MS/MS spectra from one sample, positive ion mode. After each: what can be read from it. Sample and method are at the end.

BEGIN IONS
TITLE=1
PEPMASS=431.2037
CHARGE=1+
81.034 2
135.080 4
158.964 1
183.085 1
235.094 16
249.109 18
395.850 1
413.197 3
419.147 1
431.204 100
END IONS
Main product ions: 249.109 C12H18NaO4+, 235.094 C11H16NaO4+, 135.080 C9H11O+, 81.034 C5H5O+. C22H32NaO7+; most likely C22H32O7 as [M+Na]+. No structure assigned. (p = 0.96). tR 4.9 min.

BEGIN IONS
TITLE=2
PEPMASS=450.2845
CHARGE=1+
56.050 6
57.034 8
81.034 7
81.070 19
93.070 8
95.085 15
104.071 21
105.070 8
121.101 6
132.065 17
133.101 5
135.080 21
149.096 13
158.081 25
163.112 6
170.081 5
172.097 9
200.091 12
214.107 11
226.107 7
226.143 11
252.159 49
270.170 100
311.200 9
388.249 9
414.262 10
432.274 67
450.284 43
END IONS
Fragments: 432.274 C25H38NO5+, 270.170 C14H24NO4+, 252.159 C14H22NO3+, 158.081 C7H12NO3+, 135.080 C9H11O+, 104.071 C4H10NO2+. The ion is C25H40NO6+. (p = 1.00). tR 4.9 min.

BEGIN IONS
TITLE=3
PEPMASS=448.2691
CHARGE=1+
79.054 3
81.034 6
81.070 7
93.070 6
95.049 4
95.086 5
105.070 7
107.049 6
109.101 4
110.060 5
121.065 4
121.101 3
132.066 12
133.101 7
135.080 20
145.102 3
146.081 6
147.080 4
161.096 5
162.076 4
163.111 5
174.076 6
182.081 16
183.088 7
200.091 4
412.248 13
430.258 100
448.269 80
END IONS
Main product ions: 430.258 C25H36NO5+, 182.081 C9H12NO3+, 135.080 C9H11O+. The ion is C25H38NO6+. (p = 1.00). tR 4.9 min.

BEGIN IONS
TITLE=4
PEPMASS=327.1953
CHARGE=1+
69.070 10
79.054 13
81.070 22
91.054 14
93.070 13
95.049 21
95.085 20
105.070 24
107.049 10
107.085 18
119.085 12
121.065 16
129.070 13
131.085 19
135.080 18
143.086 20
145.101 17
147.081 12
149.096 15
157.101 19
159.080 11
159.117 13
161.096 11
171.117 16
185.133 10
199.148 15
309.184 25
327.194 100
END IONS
Fragment formulas: 309.184 C21H25O2+, 105.070 C8H9+. The ion is C21H27O3+. (p = 1.00). tR 5.0 min.

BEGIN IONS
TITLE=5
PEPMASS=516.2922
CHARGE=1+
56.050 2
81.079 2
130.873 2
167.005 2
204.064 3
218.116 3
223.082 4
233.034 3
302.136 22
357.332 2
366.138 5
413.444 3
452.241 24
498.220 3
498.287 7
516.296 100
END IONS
No annotation. tR 5.1 min.

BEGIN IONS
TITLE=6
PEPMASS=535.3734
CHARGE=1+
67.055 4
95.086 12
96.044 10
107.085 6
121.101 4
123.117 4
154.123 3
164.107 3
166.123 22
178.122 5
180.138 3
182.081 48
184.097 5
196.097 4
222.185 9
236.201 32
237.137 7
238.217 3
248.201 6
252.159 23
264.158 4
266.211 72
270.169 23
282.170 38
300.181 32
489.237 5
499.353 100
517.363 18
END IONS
Main product ions: 499.353 C30H47N2O4+, 282.170 C15H24NO4+, 266.211 C16H28NO2+, 182.081 C9H12NO3+. The ion is C30H51N2O6+. (p = 0.99). tR 5.1 min.

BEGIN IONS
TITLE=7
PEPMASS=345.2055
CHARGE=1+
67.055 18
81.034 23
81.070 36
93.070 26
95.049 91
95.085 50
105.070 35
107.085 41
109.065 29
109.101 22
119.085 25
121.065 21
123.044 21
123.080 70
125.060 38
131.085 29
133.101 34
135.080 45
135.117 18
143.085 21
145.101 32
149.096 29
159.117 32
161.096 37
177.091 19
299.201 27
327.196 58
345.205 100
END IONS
Main product ions: 327.196 C21H27O3+, 123.080 C8H11O+, 95.049 C6H7O+. The ion is C21H29O4+. (p = 1.00). tR 5.1 min.

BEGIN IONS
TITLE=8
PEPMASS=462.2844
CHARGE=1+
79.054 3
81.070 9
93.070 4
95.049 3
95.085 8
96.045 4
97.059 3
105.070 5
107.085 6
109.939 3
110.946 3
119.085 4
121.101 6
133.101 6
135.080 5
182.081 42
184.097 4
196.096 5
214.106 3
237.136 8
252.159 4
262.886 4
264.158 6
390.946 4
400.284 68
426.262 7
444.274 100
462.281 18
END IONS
The ion is C26H40NO6+. (p = 1.00). tR 5.1 min.

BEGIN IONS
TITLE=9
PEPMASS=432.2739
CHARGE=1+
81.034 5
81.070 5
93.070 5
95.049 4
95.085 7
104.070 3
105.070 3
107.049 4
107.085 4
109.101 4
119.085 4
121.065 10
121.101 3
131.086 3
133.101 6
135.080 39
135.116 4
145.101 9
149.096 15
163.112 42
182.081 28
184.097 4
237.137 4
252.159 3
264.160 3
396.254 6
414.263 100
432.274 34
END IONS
Main product ions: 414.263 C25H36NO4+, 182.081 C9H12NO3+, 163.112 C11H15O+, 135.080 C9H11O+. C25H38NO5+; most likely C25H37NO5 as [M+H]+. No structure assigned. (p = 0.95). tR 5.2 min.

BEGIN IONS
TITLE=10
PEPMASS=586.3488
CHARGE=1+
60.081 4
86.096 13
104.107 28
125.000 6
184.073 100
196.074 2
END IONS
Peaks explained: 184.073 C5H15NO4P+, 104.107 C5H14NO+, 86.096 C5H12N+. Lipid PC 22:4 (C30H52NO8P, [M+H]+); chains and positions are not fixed. (p = 0.95). tR 5.2 min.

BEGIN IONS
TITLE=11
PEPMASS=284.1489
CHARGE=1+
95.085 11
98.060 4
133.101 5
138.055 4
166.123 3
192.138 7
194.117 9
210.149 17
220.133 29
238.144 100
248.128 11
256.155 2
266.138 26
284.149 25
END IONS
C14H22NO5+; most likely C14H21NO5 as [M+H]+. No structure assigned. (p = 0.86). tR 5.2 min.
Ranked candidates for C14H21NO5 [M+H]+: CCCCCCC1=C(C)C(=O)N(C(CO)C(=O)O)C1=O 0.35; other 0.65

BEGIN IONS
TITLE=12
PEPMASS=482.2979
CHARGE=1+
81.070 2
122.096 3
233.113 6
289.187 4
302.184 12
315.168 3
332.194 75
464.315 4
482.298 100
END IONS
Unknown. tR 5.3 min.

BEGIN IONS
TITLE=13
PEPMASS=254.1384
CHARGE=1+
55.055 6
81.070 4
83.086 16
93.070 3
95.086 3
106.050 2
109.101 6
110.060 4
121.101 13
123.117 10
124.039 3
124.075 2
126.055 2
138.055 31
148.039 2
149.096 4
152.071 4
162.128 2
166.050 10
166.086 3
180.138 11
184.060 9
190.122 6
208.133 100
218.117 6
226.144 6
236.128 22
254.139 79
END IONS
Assigned ions: 236.128 C13H18NO3+, 208.133 C12H18NO2+, 180.138 C11H18NO+, 166.050 C8H8NO3+, 138.055 C7H8NO2+, 83.086 C6H11+. C13H20NO4+; most likely C13H19NO4 as [M+H]+. No structure assigned. (p = 0.75). tR 5.3 min.

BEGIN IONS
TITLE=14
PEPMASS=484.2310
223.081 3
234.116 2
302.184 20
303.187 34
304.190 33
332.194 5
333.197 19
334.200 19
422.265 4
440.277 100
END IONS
Not annotated. tR 5.3 min.

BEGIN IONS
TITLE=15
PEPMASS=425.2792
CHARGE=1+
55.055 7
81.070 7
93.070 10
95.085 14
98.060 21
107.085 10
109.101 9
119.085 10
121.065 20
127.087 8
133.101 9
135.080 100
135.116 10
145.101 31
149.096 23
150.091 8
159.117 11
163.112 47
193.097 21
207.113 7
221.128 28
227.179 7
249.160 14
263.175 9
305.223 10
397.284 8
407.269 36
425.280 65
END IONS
Fragments: 407.269 C26H35N2O2+, 221.128 C12H17N2O2+, 163.112 C11H15O+, 149.096 C10H13O+, 145.101 C11H13+, 135.080 C9H11O+. The ion is C26H37N2O3+. (p = 0.98). tR 5.3 min.

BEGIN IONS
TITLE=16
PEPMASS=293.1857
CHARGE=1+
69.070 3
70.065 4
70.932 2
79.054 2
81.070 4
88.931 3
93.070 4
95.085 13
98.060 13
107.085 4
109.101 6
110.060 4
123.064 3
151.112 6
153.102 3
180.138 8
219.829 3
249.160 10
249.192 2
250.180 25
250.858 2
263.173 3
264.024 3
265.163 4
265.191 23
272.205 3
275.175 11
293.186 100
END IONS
Peaks explained: 275.175 C16H23N2O2+, 265.191 C15H25N2O2+, 250.180 C15H24NO2+, 249.160 C14H21N2O2+, 98.060 C5H8NO+, 95.085 C7H11+. Ion formula probably C16H25N2O3+. (p = 0.73). tR 5.3 min.

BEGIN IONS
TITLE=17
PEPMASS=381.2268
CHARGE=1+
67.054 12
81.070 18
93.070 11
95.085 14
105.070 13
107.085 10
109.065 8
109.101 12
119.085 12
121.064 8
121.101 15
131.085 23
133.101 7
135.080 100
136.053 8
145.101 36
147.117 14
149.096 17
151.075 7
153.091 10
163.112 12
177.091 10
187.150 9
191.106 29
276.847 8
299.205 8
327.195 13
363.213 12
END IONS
Fragments: 191.106 C12H15O2+, 145.101 C11H13+, 135.080 C9H11O+. The ion is C21H33O6+. (p = 1.00). tR 5.4 min.

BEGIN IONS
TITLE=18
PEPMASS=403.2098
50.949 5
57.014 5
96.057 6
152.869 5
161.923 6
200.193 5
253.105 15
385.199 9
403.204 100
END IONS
Unassigned. tR 5.4 min.

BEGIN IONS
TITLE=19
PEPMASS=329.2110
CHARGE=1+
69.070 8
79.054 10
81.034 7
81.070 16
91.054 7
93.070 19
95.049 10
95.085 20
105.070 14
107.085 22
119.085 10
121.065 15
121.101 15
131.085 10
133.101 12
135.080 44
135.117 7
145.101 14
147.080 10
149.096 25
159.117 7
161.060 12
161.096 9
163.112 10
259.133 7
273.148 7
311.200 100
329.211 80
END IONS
Fragment formulas: 311.200 C21H27O2+, 149.096 C10H13O+, 135.080 C9H11O+. The ion is C21H29O3+. (p = 1.00). tR 5.4 min.

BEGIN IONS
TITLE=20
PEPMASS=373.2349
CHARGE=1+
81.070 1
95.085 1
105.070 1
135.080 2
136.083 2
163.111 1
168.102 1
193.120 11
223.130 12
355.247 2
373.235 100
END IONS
Peaks explained: 223.130 C11H20NaO3+, 193.120 C10H18NaO2+, 163.111 C11H15O+, 135.080 C9H11O+, 95.085 C7H11+, 81.070 C6H9+. The ion is C21H34NaO4+. (p = 0.91). tR 5.4 min.

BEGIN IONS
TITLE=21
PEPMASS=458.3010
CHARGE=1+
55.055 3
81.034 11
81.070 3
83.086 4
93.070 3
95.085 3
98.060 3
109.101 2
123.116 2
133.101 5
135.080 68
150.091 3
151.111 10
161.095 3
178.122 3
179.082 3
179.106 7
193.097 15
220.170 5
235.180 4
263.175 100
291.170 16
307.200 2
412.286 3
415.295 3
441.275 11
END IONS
Assigned ions: 263.175 C15H23N2O2+, 135.080 C9H11O+. The ion is C26H40N3O4+. (p = 0.99). tR 5.4 min.

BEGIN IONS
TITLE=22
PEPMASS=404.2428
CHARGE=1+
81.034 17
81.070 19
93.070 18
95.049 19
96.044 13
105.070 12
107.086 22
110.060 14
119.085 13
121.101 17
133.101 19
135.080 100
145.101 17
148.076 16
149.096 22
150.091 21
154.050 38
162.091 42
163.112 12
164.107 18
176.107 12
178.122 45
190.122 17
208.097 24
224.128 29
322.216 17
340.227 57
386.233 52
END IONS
Assigned ions: 340.227 C22H30NO2+, 135.080 C9H11O+. C23H34NO5+; most likely C23H33NO5 as [M+H]+. No structure assigned. Likely class: Prenol lipids. (p = 0.95). tR 5.4 min.

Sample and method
Source given for the study: environmental samples
Mass spectrometer: Q Exactive
Study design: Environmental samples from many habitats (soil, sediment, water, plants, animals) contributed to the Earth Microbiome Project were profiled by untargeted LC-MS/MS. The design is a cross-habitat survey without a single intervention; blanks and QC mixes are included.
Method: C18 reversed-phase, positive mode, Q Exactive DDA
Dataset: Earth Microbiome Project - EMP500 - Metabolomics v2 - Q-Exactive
